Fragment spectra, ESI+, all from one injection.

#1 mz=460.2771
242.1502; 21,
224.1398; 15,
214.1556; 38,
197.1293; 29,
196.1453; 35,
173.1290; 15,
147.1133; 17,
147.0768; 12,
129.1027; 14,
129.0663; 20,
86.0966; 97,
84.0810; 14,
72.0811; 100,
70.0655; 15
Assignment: Ion C20H38N5O7+, likely [M+H]+ of C20H37N5O7; structure open. Eluted at 82 s.
Assigned peaks: 70.0655: C4H8N+; 72.0811: C4H10N+; 84.0810: C5H10N+; 86.0966: C5H12N+; 129.0663: C5H9N2O2+; 129.1027: C6H13N2O+; 147.0768: C5H11N2O3+; 147.1133: C6H15N2O2+; 173.1290: C8H17N2O2+; 196.1453: C10H18N3O+; 197.1293: C10H17N2O2+; 214.1556: C10H20N3O2+; 224.1398: C11H18N3O2+; 242.1502: C11H20N3O3+

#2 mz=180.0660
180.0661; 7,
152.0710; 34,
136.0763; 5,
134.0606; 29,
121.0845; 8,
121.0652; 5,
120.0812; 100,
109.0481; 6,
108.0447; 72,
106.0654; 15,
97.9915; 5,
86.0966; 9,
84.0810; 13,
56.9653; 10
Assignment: Ion formula C9H10NO3+; adduct and structure open. Eluted at 84 s.
Structure candidates, most likely first: 2-[2-formyl-5-(hydroxymethyl)pyrrol-1-yl]propanoic acid, CC(C(=O)O)n1c(C=O)ccc1CO as [M+H-H2O]+ (in silico) 0.12; CC1C(=O)OCc2ccc(C=O)n21 as [M+H]+ 0.08; none of these 0.80
Assigned peaks: 106.0654: C7H8N+ loss of C2H2O3; 108.0447: C6H6NO+ loss of C3H4O2; 121.0652: C8H9O+ loss of CHNO2; 134.0606: C8H8NO+ loss of CH2O2; 136.0763: C8H10NO+ loss of CO2; 152.0710: C8H10NO2+ loss of CO; 180.0661: C9H10NO3+ (precursor)

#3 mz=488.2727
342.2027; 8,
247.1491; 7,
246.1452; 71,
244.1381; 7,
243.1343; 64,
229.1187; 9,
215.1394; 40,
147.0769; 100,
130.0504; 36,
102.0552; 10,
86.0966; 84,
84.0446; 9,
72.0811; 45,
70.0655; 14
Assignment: Ion C21H38N5O8+, likely [M+H]+ of C21H37N5O8; structure open. Eluted at 86 s.
Assigned peaks: 70.0655: C4H8N+; 72.0811: C4H10N+; 84.0446: C4H6NO+; 86.0966: C5H12N+; 102.0552: C4H8NO2+; 130.0504: C5H8NO3+; 147.0769: C5H11N2O3+; 215.1394: C10H19N2O3+; 229.1187: C10H17N2O4+; 243.1343: C11H19N2O4+; 246.1452: C10H20N3O4+; 342.2027: C16H28N3O5+

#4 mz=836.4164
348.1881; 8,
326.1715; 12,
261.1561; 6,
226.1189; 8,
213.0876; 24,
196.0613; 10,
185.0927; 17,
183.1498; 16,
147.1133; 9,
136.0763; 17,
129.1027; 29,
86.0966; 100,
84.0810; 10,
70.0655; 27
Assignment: Ion formula C37H58N9O13+; adduct and structure open. Likely class: Polypeptides. Eluted at 89 s.
Assigned peaks: 70.0655: C4H8N+; 84.0810: C5H10N+; 86.0966: C5H12N+; 129.1027: C6H13N2O+; 136.0763: C8H10NO+; 147.1133: C6H15N2O2+; 183.1498: C10H19N2O+; 185.0927: C8H13N2O3+; 196.0613: C9H10NO4+; 213.0876: C9H13N2O4+; 226.1189: C10H16N3O3+; 261.1561: C10H21N4O4+; 326.1715: C15H24N3O5+; 348.1881: C13H26N5O6+

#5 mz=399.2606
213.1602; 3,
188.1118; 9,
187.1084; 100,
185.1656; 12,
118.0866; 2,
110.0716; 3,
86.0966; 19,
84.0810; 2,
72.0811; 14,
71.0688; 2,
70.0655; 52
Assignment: Ion C19H35N4O5+, likely [M+H]+ of C19H34N4O5; structure open. Likely class: Polypeptides. Eluted at 90 s.
Structure candidates for C19H34N4O5 [M+H]+, most likely first: CC(C)CC(N)C(=O)NC(C(=O)N1CCCC1C(=O)NC(C)C(=O)O)C(C)C (in silico) 0.06; CCC(C)C(N)C(=O)NC(C(=O)N1CCCC1C(=O)NC(C)C(=O)O)C(C)C (in silico) 0.04; CCC(C)C(NC(=O)C(N)C(C)C)C(=O)N1CCCC1C(=O)NC(C)C(=O)O (in silico) 0.04; none of these 0.86
Assigned peaks: 70.0655: C4H8N+; 72.0811: C4H10N+; 86.0966: C5H12N+; 185.1656: C10H21N2O+; 187.1084: C8H15N2O3+

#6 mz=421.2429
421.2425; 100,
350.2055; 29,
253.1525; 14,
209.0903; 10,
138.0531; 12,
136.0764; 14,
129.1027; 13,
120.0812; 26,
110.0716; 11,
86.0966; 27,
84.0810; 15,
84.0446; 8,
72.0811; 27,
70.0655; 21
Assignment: Ion C19H34N4NaO5+, likely [M+Na]+ of C19H34N4O5; structure open. Likely class: Polypeptides. This ion alone may not settle the call. Eluted at 90 s.
Assigned peaks: 70.0655: C4H8N+; 72.0811: C4H10N+; 84.0446: C4H6NO+; 84.0810: C5H10N+; 86.0966: C5H12N+; 110.0716: C5H8N3+; 120.0812: C8H10N+; 129.1027: C6H13N2O+; 136.0764: C8H10NO+; 138.0531: C5H9NNaO2+; 209.0903: C8H14N2NaO3+; 253.1525: C11H22N2NaO3+; 350.2055: C16H29N3NaO4+ loss of C3H5NO; 421.2425: C19H34N4NaO5+ (precursor)

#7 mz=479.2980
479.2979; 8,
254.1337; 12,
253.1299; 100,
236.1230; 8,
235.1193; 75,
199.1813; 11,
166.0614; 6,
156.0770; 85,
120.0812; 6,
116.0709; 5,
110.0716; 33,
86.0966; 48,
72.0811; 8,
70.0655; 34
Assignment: Ion formula C23H39N6O5+; adduct and structure open. Likely class: Polypeptides. Eluted at 93 s.
Assigned peaks: 70.0655: C4H8N+; 72.0811: C4H10N+; 86.0966: C5H12N+; 110.0716: C5H8N3+; 116.0709: C5H10NO2+; 120.0812: C8H10N+; 156.0770: C6H10N3O2+; 166.0614: C7H8N3O2+; 199.1813: C11H23N2O+; 235.1193: C11H15N4O2+; 253.1299: C11H17N4O3+; 479.2979: C23H39N6O5+ (precursor)

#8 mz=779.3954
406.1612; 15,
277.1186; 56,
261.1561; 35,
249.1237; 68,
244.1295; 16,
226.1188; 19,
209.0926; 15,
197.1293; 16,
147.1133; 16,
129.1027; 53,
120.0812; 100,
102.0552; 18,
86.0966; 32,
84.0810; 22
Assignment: Ion formula C35H55N8O12+; adduct and structure open. Likely class: Carboxylic acids and derivatives. Eluted at 99 s.
Assigned peaks: 84.0810: C5H10N+; 86.0966: C5H12N+; 102.0552: C4H8NO2+; 120.0812: C8H10N+; 129.1027: C6H13N2O+; 147.1133: C6H15N2O2+; 197.1293: C10H17N2O2+; 209.0926: C10H13N2O3+; 226.1188: C10H16N3O3+; 244.1295: C10H18N3O4+; 249.1237: C13H17N2O3+; 261.1561: C10H21N4O4+; 277.1186: C14H17N2O4+

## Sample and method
Source: Mus musculus
Mass spectrometer: Q Exactive
Preparation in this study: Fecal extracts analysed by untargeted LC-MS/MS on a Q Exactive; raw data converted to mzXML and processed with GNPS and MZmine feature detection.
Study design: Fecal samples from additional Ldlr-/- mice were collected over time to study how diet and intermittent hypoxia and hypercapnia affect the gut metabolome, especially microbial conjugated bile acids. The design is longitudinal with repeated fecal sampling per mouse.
Run details: material: feces
Study: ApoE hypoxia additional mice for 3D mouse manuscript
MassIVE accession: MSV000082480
